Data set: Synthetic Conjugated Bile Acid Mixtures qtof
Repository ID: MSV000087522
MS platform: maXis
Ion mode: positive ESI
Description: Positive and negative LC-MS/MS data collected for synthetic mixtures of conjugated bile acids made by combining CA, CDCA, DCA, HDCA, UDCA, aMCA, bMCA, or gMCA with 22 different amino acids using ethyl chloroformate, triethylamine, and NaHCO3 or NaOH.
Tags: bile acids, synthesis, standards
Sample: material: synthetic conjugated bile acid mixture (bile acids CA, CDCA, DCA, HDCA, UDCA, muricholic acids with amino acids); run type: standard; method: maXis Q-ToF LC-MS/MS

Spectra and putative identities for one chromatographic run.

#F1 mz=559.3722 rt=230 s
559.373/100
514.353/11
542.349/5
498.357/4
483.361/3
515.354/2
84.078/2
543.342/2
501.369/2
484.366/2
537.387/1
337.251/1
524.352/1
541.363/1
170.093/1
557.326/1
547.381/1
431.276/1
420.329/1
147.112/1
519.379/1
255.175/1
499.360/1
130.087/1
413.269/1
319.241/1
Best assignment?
Neutral losses: H3N (ammonia) to 542.349, CH3NO (formamide (or NH3 + CO)) to 514.353. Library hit: Lys-CA; C30H52N2O6; [M+Na]+; CC(CCC(=O)NC(CCCCN)C(=O)O)C1CCC2C3C(O)CC4CC(O)CCC4(C)C3CC(O)C12C.

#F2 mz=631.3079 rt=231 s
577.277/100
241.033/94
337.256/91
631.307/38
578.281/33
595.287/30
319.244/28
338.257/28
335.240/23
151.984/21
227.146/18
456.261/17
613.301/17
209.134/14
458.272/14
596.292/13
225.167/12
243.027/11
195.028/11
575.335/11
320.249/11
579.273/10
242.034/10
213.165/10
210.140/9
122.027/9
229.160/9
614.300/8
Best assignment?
C30H51N2O8S2+; most likely C30H50N2O8S2 as [M+H]+. No structure assigned. Likely class: Steroids and steroid derivatives. Confidence 0.92.
Ranked candidates for C30H50N2O8S2 [M+H]+: 23% CC(CCC(=O)NC(CSSCC(N)C(=O)O)C(=O)O)C1CCC2C3C(O)CC4CC(O)CCC4(C)C3CC(O)C12C (in silico) | 77% not listed

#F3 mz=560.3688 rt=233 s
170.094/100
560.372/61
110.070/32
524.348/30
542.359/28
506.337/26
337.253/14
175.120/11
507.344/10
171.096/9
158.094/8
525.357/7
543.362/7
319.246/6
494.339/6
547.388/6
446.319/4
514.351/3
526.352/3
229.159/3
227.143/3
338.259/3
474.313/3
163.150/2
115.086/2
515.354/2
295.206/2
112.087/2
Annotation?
Assigned ions: 542.359 C31H48N3O5+, 524.348 C31H46N3O4+, 507.344 C28H47N2O6+, 319.246 C24H31+, 170.094 C7H12N3O2+, 158.094 C6H12N3O2+. C31H50N3O6+; most likely C31H49N3O6 as [M+H]+. No structure assigned. Likely class: Steroids and steroid derivatives. Confidence 0.94.
Ranked candidates for C31H49N3O6 [M+H]+: 15% COC(=O)C(Cc1cnc[nH]1)NC(=O)CCC(C)C1CCC2C3C(O)C(O)C4CC(O)CCC4(C)C3CCC12C (in silico) | 5% CC(CCC(=O)O)C1CCC2C3C(O)CC4CC(NC(Cc5cncn5C)C(=O)O)CCC4(C)C3CC(O)C12C | 4% COC(=O)C(Cc1cnc[nH]1)NC(=O)CCC(C)C1CCC2C3C(O)CC4CC(O)CCC4(C)C3CC(O)C12C (in silico) | 76% not listed

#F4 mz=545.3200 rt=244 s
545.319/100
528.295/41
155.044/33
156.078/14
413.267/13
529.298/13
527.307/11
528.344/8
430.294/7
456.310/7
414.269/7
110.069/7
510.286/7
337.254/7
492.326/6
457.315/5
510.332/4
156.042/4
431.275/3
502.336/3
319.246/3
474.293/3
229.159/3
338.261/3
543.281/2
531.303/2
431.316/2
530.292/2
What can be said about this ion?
Assigned ions: 528.295 C28H43NNaO7+, 456.310 C26H43NNaO4+, 155.044 C4H8N2NaO3+. C28H46N2NaO7+; most likely C28H46N2O7 as [M+Na]+. No structure assigned. Likely class: Steroids and steroid derivatives. Confidence 0.92.

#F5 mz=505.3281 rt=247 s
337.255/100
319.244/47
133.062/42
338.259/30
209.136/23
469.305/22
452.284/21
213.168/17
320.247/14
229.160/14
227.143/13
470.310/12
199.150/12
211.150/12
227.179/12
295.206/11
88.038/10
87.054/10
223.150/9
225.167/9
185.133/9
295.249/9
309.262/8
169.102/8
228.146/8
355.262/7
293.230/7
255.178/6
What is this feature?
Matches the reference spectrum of Asn-CA. Formula C28H46N2O7, ion [M+H-H2O]+, structure CC(CCC(=O)NC(CC(N)=O)C(=O)O)C1CCC2C3C(O)CC4CC(O)CCC4(C)C3CC(O)C12C. Stereochemistry is not determined.

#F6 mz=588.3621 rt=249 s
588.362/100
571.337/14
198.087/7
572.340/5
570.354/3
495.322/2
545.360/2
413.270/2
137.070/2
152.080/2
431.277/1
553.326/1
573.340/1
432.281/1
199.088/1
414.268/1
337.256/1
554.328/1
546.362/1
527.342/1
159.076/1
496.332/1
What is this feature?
Neutral losses: H3N (ammonia) to 571.337, H2O (water) to 570.354, CHNO (isocyanic acid) to 545.360. [M+Na]+ of Citrulline-CA (C30H51N3O7); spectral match. CC(CCC(=O)NC(CCCNC(N)=O)C(=O)O)C1CCC2C3C(O)CC4CC(O)CCC4(C)C3CC(O)C12C

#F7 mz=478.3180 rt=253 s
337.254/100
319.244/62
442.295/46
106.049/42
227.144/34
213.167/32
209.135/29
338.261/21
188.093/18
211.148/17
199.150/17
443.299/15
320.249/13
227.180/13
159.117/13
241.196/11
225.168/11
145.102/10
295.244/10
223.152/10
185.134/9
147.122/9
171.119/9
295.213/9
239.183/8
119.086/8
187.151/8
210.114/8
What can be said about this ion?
Composition C27H44NO6+; not identified further. Likely class: Steroids and steroid derivatives. Confidence 1.00.

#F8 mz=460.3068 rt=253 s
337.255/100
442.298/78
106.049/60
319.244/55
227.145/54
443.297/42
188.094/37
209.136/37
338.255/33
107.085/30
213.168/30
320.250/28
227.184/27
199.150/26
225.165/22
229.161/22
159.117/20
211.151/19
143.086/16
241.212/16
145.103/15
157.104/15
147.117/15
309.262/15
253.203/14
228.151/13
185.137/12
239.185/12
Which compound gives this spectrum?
Assigned ions: 442.298 C27H40NO4+, 337.255 C24H33O+. Composition C27H42NO5+; not identified further. Likely class: Steroids and steroid derivatives. Confidence 1.00.

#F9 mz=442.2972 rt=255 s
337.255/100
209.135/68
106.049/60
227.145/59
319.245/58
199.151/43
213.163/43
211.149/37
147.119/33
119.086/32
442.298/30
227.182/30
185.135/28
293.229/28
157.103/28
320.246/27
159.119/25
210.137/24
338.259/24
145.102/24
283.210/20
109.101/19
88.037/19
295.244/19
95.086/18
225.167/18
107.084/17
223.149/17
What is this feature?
Peaks explained: 337.255 C24H33O+, 319.245 C24H31+, 227.145 C16H19O+, 211.149 C16H19+, 209.135 C16H17+, 199.151 C15H19+. Composition C27H40NO4+; not identified further. Confidence 0.99. May be an in-source fragment of F7.

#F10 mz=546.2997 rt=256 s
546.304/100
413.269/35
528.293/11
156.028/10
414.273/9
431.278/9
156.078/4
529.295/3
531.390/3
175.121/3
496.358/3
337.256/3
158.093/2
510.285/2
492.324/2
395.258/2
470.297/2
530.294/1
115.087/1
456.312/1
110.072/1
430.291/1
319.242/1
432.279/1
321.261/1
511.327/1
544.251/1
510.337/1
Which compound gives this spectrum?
[M+Na]+ of Asp-CA (C28H45NO8); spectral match. CC(CCC(=O)NC(CC(=O)O)C(=O)O)C1CCC2C3C(O)CC4CC(O)CCC4(C)C3CC(O)C12C Regioisomers cannot be ruled out by MS2.

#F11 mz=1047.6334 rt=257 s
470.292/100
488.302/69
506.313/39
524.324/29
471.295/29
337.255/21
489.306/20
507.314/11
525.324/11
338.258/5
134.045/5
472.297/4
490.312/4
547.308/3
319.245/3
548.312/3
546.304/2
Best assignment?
Composition C56H91N2O16+; not identified further. Likely class: Steroids and steroid derivatives. Confidence 0.96.

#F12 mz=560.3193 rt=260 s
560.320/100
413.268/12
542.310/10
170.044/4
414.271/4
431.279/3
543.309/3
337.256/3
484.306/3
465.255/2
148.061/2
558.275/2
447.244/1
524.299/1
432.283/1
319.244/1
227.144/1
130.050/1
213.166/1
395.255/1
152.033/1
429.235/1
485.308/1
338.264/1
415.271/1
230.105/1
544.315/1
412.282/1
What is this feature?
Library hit: Glu-CA; C29H47NO8; [M+Na]+; CC(CCC(=O)NC(CCC(=O)O)C(=O)O)C1CCC2C3C(O)CC4CC(O)CCC4(C)C3CC(O)C12C. Isomers are not excluded.

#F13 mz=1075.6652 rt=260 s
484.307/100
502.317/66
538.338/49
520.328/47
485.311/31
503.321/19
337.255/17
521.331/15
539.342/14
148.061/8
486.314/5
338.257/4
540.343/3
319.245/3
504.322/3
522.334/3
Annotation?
Assigned ions: 337.255 C24H33O+, 148.061 C5H10NO4+. Composition C58H95N2O16+; not identified further. Confidence 0.97.

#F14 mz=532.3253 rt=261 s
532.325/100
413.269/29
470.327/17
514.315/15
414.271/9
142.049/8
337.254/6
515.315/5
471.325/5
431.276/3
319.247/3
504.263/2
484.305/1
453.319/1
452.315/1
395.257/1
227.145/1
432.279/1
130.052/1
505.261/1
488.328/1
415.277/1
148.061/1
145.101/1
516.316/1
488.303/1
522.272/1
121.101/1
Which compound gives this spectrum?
Neutral losses: H2O (water) to 514.315. [M+Na]+ of Thr-CA (C28H47NO7); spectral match. CC(O)C(NC(=O)CCC(C)C1CCC2C3C(O)CC4CC(O)CCC4(C)C3CC(O)C12C)C(=O)O

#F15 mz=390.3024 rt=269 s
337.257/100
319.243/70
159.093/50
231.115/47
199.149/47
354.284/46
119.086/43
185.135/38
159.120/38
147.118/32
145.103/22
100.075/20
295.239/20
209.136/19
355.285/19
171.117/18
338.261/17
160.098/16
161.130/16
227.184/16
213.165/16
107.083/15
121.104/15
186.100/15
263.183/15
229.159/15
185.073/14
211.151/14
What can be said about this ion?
Composition C24H40NO3+; not identified further. Likely class: Steroids and steroid derivatives. Confidence 0.92.
Ranked candidates: 12% CC(CCC(N)=O)C1CCC2C3C(O)CC4CC(O)CCC4(C)C3CC(O)C12C as [M+H-H2O]+ | 5% CC(CCC(N)=O)C1CCC2C3C(=O)CC4CC(O)CCC4(C)C3CCC12C as [M+H]+ | 83% not listed

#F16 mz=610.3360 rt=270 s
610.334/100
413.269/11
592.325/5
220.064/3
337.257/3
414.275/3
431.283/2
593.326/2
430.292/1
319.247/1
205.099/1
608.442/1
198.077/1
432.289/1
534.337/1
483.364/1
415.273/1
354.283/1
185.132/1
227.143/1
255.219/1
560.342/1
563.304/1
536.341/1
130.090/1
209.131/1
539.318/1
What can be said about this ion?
Losses: H2O (water) to 592.325. Level 3: C33H49NO8 | [M+Na]+ | Ldopa-ca or isomer | C(=O)(CCC(C)C1CCC2C3C(O)CC4CC(O)CCC4(C)C3CC(O)C12C)NC(Cc1ccc(O)c(O)c1)C(=O)O

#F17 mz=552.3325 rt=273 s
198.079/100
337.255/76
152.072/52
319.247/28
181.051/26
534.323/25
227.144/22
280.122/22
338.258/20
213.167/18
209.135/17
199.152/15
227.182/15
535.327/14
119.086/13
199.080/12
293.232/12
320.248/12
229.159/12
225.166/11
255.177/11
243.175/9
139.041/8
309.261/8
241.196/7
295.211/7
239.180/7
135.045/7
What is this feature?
Main product ions: 337.255 C24H33O+, 198.079 C9H12NO4+, 152.072 C8H10NO2+. Composition C33H46NO6+; not identified further. Likely class: Steroids and steroid derivatives. Confidence 0.99.

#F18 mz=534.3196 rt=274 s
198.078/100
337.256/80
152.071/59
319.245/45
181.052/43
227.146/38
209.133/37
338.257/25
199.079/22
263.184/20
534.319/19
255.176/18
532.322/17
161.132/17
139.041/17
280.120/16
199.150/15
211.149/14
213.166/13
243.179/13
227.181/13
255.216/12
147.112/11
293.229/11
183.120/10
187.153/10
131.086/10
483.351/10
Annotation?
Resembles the [M+H-2H2O]+ spectrum of Ldopa-dca (CC(CCC(=O)NC(Cc1ccc(O)c(O)c1)C(=O)O)C1CCC2C3CCC4CC(O)CCC4(C)C3CC(O)C12C, m/z 536.3370); the precursor differs by -H2. 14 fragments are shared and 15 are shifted. Ion formula C33H44NO5+. Treat the relationship as a lead only. Possibly an in-source product of F17.

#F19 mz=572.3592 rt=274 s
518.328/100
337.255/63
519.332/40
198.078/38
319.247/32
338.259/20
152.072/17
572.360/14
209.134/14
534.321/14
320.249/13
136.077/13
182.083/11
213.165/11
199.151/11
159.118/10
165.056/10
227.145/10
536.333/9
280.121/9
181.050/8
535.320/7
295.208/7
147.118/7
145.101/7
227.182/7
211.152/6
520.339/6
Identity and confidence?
Diagnostic: 136.077 tyrosine immonium. Level 3: C33H49NO7 | [M+H]+ | Tyr-CA or isomer | C(CC(=O)NC(Cc1ccc(O)cc1)C(=O)O)C(C)C1CCC2C3C(O)CC4CC(O)CCC4(C)C3CC(O)C12C

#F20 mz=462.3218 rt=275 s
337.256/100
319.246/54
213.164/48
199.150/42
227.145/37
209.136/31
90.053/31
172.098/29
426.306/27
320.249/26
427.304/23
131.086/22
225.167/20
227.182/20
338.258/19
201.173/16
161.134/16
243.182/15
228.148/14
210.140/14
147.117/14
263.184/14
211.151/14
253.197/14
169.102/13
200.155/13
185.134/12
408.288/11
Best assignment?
Composition C27H44NO5+; not identified further. Likely class: Steroids and steroid derivatives. Confidence 1.00.
